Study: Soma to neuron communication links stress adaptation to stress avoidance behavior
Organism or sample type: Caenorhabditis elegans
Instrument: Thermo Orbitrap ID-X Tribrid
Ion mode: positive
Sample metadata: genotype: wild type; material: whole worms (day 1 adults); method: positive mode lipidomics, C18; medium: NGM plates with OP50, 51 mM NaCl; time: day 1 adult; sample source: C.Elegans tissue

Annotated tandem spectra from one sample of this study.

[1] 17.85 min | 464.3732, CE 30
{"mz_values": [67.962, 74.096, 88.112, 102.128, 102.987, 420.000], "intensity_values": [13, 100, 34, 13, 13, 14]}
Ion formula C28H50NO4+; adduct and structure open. Confidence 0.98.
Peaks:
- 74.096 C4H12N+
- 88.112 C5H14N+
- 102.128 C6H16N+

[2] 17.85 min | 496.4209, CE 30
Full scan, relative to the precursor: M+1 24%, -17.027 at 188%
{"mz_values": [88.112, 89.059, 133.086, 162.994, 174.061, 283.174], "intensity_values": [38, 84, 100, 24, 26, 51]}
Ion formula C26H58NO7+; adduct and structure open. Confidence 0.92.
Peaks:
- 283.174 C12H27O7+

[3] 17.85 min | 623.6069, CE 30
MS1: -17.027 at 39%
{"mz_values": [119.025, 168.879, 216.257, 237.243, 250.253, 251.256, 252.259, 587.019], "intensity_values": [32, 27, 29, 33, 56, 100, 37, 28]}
Unassigned.

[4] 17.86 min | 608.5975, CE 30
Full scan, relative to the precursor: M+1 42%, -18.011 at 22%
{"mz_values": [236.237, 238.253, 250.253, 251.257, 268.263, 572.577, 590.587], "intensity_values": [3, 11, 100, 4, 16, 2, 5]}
Likely formula C39H77NO3 ([M+H]+, ion C39H78NO3+). Class: Sphingolipids. Confidence 1.00.
Peaks:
- 238.253 C16H32N+
- 250.253 C17H32N+
- 268.263 C17H34NO+
- 590.587 C39H76NO2+ (H2O lost)

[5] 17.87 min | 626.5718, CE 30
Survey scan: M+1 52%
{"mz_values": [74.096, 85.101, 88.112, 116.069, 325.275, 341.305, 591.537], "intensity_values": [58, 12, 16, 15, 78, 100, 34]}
Ion formula C38H76NO5+; adduct and structure open. Class: Glycerolipids. Confidence 1.00.
Peaks:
- 85.101 C6H13+
- 341.305 C21H41O3+

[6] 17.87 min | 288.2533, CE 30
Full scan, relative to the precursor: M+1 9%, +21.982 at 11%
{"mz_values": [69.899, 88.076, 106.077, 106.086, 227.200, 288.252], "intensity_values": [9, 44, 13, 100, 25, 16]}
Lauryl diethanolamide, CCCCCCCCCCCC(=O)N(CCO)CCO or a close isomer (C16H33NO3, [M+H]+). Class: Fatty Acyls. Confidence 0.98.
Peaks:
- 88.076 C4H10NO+
- 106.077 C8H10+•
- 106.086 C4H12NO2+
- 227.200 C14H27O2+ (C2H7NO lost)
- 288.252 C16H34NO3+ (precursor)
Ranked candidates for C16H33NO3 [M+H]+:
- 0.16 Lauryl diethanolamide, CCCCCCCCCCCC(=O)N(CCO)CCO
- 0.84 not listed

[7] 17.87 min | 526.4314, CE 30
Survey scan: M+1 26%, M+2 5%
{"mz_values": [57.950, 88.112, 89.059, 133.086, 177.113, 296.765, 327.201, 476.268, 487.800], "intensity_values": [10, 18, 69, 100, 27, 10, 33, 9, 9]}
Likely formula C27H56O8 ([M+NH4]+, ion C27H60NO8+). Class: Organooxygen compounds. Confidence 0.96.
Peaks:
- 327.201 C14H31O8+
Ranked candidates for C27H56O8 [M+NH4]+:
- 0.19 CCCCCCCCCCCCCOCCOCCOCCOCCOCCOCCOCCO
- 0.10 CCCCCCCCCCCC(C)OCCOCCOCCOCCOCCOCCOCCO (in silico)
- 0.71 not listed

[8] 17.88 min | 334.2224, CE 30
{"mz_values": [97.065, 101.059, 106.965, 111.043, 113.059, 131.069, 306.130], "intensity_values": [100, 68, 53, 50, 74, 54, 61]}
Ion formula C16H32NO6+; adduct and structure open. Confidence 0.95.
Peaks:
- 97.065 C6H9O+
- 101.059 C5H9O2+
- 111.043 C6H7O2+
- 113.059 C6H9O2+
- 131.069 C6H11O3+

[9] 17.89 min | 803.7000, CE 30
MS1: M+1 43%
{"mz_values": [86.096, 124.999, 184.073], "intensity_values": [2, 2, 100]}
Fragments are those of a sphingomyelin. Mass fits SM 41:0;O2, C46H95N2O6P, as [M+H]+. Only the total of carbons and double bonds is known.
Peaks:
- 184.073 C5H15NO4P+

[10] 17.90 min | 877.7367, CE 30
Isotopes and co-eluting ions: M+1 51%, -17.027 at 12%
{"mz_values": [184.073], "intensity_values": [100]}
Ion formula C49H102N2O8P+; adduct and structure open. Confidence 0.97.
Peaks:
- 184.073 C5H15NO4P+

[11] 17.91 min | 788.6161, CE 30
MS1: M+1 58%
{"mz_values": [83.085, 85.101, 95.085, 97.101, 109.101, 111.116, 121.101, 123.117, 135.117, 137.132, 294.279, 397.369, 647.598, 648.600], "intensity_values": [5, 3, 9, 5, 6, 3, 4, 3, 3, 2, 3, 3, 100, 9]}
Lipid: PE 39:1 (C44H86NO8P, [M+H]+).
Peaks:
- 83.085 C6H11+
- 95.085 C7H11+
- 97.101 C7H13+
- 109.101 C8H13+
- 647.598 C42H79O4+

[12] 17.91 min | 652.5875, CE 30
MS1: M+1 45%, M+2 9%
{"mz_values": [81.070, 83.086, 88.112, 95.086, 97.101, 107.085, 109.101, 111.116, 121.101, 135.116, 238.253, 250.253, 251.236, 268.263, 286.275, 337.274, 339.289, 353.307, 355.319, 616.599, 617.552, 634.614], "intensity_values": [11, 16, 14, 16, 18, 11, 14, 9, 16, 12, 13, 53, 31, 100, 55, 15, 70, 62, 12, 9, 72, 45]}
Ion formula C40H78NO5+; adduct and structure open. Confidence 1.00.
Peaks:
- 81.070 C6H9+
- 83.086 C6H11+
- 95.086 C7H11+
- 97.101 C7H13+
- 107.085 C8H11+
- 109.101 C8H13+
- 111.116 C8H15+
- 121.101 C9H13+
- 135.116 C10H15+
- 238.253 C16H32N+
- 250.253 C17H32N+
- 251.236 C17H31O+
- 268.263 C17H34NO+
- 337.274 C21H37O3+
- 339.289 C21H39O3+
- 353.307 C25H39N+•

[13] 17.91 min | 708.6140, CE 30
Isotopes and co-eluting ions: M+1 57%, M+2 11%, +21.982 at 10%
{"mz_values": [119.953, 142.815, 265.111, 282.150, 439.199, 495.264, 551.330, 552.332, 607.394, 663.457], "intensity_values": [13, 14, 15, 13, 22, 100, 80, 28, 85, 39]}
No confident match or formula.

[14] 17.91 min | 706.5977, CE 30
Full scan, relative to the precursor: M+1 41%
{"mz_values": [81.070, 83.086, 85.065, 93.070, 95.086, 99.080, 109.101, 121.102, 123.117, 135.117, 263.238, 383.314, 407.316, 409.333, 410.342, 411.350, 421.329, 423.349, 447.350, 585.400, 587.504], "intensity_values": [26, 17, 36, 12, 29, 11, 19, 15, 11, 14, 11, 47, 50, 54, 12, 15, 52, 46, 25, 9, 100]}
Tentative composition C43H80NO6+.
Peaks:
- 81.070 C6H9+
- 83.086 C6H11+
- 85.065 C5H9O+
- 93.070 C7H9+
- 95.086 C7H11+
- 99.080 C6H11O+
- 109.101 C8H13+
- 121.102 C9H13+
- 123.117 C9H15+
- 135.117 C10H15+
- 383.314 C23H43O4+
- 407.316 C25H43O4+
- 587.504 C38H67O4+

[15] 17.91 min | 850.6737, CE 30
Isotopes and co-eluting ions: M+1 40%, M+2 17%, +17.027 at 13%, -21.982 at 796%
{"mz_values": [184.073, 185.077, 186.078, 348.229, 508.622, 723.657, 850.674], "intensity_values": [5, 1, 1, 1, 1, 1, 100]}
No confident match or formula.

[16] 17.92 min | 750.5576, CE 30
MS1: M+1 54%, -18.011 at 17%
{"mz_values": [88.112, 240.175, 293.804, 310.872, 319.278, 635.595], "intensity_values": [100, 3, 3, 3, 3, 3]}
Not annotated.

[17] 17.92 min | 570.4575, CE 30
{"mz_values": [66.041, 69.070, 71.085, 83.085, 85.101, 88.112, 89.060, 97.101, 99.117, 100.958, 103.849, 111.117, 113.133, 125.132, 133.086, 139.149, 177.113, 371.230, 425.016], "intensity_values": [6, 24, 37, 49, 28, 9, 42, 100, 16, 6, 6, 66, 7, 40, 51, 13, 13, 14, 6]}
Likely formula C29H60O9 ([M+NH4]+, ion C29H64NO9+). Confidence 0.93.
Peaks:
- 69.070 C5H9+
- 71.085 C5H11+
- 83.085 C6H11+
- 85.101 C6H13+
- 89.060 C4H9O2+
- 97.101 C7H13+
- 99.117 C7H15+
- 111.117 C8H15+
- 113.133 C8H17+
- 125.132 C9H17+
- 133.086 C6H13O3+
- 139.149 C10H19+
- 177.113 C8H17O4+

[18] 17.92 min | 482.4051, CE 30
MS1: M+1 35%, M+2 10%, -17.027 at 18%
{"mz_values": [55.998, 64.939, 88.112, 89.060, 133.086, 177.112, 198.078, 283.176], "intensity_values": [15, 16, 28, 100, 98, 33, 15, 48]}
Ion formula C25H56NO7+; adduct and structure open. Class: Organooxygen compounds. Confidence 0.98.
Peaks:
- 283.176 C12H27O7+

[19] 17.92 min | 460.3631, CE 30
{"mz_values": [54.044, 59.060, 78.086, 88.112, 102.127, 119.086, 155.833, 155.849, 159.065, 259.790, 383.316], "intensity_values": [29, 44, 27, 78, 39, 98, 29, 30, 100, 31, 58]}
Ion formula C25H50NO6+; adduct and structure open. Confidence 0.96.
Peaks:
- 119.086 C9H11+
- 159.065 C7H11O4+
- 383.316 C23H43O4+ (C2H7NO2 lost)

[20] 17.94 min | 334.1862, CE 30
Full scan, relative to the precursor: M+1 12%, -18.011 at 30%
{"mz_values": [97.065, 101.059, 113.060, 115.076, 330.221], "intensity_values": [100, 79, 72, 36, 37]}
Ion formula C15H28NO7+; adduct and structure open. Confidence 0.93.
Peaks:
- 97.065 C6H9O+
- 101.059 C5H9O2+
- 113.060 C6H9O2+
- 115.076 C6H11O2+

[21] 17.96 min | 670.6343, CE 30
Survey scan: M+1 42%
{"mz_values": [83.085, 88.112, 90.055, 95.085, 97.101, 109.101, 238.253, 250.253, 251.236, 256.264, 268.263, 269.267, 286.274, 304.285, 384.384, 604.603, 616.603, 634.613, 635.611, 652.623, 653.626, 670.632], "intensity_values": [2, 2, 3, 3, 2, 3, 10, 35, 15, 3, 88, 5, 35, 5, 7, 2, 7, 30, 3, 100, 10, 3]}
Likely formula C41H83NO5 ([M+H]+, ion C41H84NO5+). Confidence 0.99.
Peaks:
- 238.253 C16H32N+
- 250.253 C17H32N+
- 251.236 C17H31O+
- 268.263 C17H34NO+
- 286.274 C17H36NO2+
- 384.384 C24H50NO2+
- 616.603 C41H78NO2+ (3 H2O lost)
- 634.613 C41H80NO3+ (2 H2O lost)
- 652.623 C41H82NO4+ (H2O lost)
- 670.632 C41H84NO5+ (precursor)

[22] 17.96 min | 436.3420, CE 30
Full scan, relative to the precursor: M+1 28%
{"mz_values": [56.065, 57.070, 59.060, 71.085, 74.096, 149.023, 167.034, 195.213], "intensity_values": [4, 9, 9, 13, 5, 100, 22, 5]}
Likely formula C26H42O4 ([M+NH4]+, ion C26H46NO4+). Class: Benzene and substituted derivatives. Confidence 0.96.
Peaks:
- 57.070 C4H9+
- 71.085 C5H11+
- 149.023 C8H5O3+
- 167.034 C8H7O4+

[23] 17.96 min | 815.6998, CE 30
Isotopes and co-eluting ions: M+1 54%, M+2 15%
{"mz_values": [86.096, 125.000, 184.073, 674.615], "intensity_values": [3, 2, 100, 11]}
Fragments are those of a sphingomyelin. Mass fits SM 42:1;O2, C47H95N2O6P, as [M+H]+.
Peaks:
- 184.073 C5H15NO4P+

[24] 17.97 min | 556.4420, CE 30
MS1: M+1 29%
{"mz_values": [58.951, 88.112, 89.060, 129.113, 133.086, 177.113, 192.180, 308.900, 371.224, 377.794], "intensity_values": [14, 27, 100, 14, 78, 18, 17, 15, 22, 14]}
Ion formula C28H62NO9+; adduct and structure open. Class: Organooxygen compounds. Confidence 0.92.
Peaks:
- 89.060 C4H9O2+
- 133.086 C6H13O3+
- 177.113 C8H17O4+

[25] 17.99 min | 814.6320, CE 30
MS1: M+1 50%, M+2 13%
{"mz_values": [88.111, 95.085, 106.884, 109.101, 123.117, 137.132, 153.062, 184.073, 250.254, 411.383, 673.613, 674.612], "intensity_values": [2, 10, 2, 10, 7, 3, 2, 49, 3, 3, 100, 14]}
Ion formula C46H89NO8P+; adduct and structure open. Class: Glycerophospholipids. Confidence 0.97.
Peaks:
- 95.085 C7H11+
- 109.101 C8H13+
- 123.117 C9H15+
- 184.073 C5H15NO4P+
- 673.613 C44H81O4+
